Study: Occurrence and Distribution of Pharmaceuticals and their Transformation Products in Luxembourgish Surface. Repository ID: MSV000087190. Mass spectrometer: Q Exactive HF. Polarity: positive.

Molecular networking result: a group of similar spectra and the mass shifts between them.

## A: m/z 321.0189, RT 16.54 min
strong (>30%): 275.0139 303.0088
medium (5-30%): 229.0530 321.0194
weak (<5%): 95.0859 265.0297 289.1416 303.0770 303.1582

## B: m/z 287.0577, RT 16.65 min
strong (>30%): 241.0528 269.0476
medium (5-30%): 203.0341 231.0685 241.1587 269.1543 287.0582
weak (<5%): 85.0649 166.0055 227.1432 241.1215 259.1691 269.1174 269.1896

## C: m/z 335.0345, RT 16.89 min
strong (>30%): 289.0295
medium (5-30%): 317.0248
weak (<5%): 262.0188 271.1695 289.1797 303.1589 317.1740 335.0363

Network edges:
A to C: +14.0157, +CH2
B to A: +33.9611, +Cl -H

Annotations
C: Tentative: Lormetazepam (C16H12Cl2N2O2, [M+H]+), c1cc(Cl)cc2c1N(C)C(=O)C(O)N=C2c1ccccc1Cl, or a close isomer.
A: analog of C with -CH2: C15H10Cl2N2O2 as [M+H]+ (level 3). Suggests one CH2 fewer (demethylated form or lower homolog).
B: Losses: H2O (water) to 269.0476. Neutral formula C15H11ClN2O2 ([M+H]+); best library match Oxazepam, SMILES C1(O)N=C(c2ccccc2)c2cc(Cl)ccc2NC1=O.
